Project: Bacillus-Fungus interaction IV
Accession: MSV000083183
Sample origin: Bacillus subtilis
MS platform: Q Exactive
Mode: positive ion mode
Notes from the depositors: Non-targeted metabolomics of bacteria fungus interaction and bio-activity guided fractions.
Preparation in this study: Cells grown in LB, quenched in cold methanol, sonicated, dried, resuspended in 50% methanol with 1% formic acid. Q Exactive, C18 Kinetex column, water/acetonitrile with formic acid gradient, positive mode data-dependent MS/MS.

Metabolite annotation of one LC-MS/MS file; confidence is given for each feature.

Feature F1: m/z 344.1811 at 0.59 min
strong (>30%): 245.1133 [C10H17N2O5+]
medium (5-30%): 344.1800 [C15H26N3O6+ precursor] 183.1496 [C10H19N2O+] 118.0863 [C5H12NO2+] 169.1341 [C9H17N2O+] 209.0917 [C10H13N2O3+] 181.0969 [C9H13N2O2+] 197.1281 [C10H17N2O2+] 116.0705 [C5H10NO2+] 187.1078 [C8H15N2O3+] 86.0968 [C5H12N+] 84.0810 [C5H10N+] 211.1451 [C11H19N2O2+] 102.0552 [C4H8NO2+]
Annotation: Likely formula C15H25N3O6 ([M+H]+, ion C15H26N3O6+).
Structure candidates for C15H25N3O6 [M+H]+, most likely first: Pro-Glu-Val, CC(C)C(NC(=O)C(CCC(=O)O)NC(=O)C1CCCN1)C(=O)O 11% | something else 89%

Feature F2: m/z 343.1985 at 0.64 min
strong (>30%): 230.1137 [C9H16N3O4+] 244.1294 [C10H18N3O4+] 343.1993 [C15H27N4O5+ precursor] 215.1397 [C10H19N2O3+]
medium (5-30%): 84.0810 [C5H10N+] 140.0681 183.1495 [C10H19N2O+] 163.0758 [C10H11O2+] 129.1026 [C6H13N2O+] 211.1441 [C11H19N2O2+] 155.0819 [C7H11N2O2+] 86.0966 [C5H12N+] 244.1654 [C11H22N3O3+] 105.0334 [C7H5O+]
Annotation: Likely formula C15H26N4O5 ([M+H]+, ion C15H27N4O5+).

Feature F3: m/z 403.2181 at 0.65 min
strong (>30%): 129.1023 [C6H13N2O+] 84.0810 [C5H10N+]
medium (5-30%): 403.2165 [C17H31N4O7+ precursor] 246.1818 [C11H24N3O3+] 268.1292 [C12H18N3O4+] 226.1190 [C10H16N3O3+] 385.2074 [C17H29N4O6+] 88.0395 [C3H6NO2+] 147.1130 [C6H15N2O2+] 304.1508 [C12H22N3O6+] 229.1542 [C11H21N2O3+]
weak (<5%): 81.0337 [C5H5O+] 130.0500 [C5H8NO3+] 100.0758 [C5H10NO+]
Annotation: Likely formula C17H30N4O7 ([M+H]+, ion C17H31N4O7+). Class: Polypeptides.
Structure candidates for C17H30N4O7 [M+H]+, most likely first: CC(=O)NC(CC(=O)O)C(=O)NC(CCCCN)C(=O)NC(C(=O)O)C(C)C (in silico) 16% | something else 84%

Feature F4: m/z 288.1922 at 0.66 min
strong (>30%): 129.1023 [C6H13N2O+]
medium (5-30%): 171.1129 [C8H15N2O2+] 84.0810 [C5H10N+] 175.1191 153.1023 [C8H13N2O+] 86.0966 [C5H12N+] 100.0757 [C5H10NO+] 189.1236 [C8H17N2O3+]
weak (<5%): 241.9975 172.1532 223.9869 158.0928 271.1774 171.1489
Annotation: Likely formula C13H25N3O4 ([M+H]+, ion C13H26N3O4+).
Structure candidates for C13H25N3O4 [M+H]+, most likely first: CC(=O)NC(CCCCN)C(=O)NC(C(=O)O)C(C)C (in silico) 19% | something else 81%

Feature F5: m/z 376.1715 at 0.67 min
strong (>30%): 201.1235 [C9H17N2O3+]
medium (5-30%): 86.0965 [C5H12N+] 148.0604 [C5H10NO4+] 229.1184 [C10H17N2O4+] 118.0862 [C5H12NO2+] 84.0446 [C4H6NO+] 183.1132 [C9H15N2O2+] 130.0499 [C5H8NO3+] 102.0550 [C4H8NO2+] 156.1026 [C8H14NO2+] 141.1025 [C7H13N2O+]
weak (<5%): 184.0966 [C9H14NO3+] 84.0811 155.1186
Annotation: Likely formula C15H25N3O8 ([M+H]+, ion C15H26N3O8+).
Structure candidates for C15H25N3O8 [M+H]+, most likely first: Asp-Ile-Glu, CCC(C)C(NC(=O)C(N)CC(=O)O)C(=O)NC(CCC(=O)O)C(=O)O 7% | Asp-Leu-Glu, CC(C)CC(NC(=O)C(N)CC(=O)O)C(=O)NC(CCC(=O)O)C(=O)O 5% | something else 88%
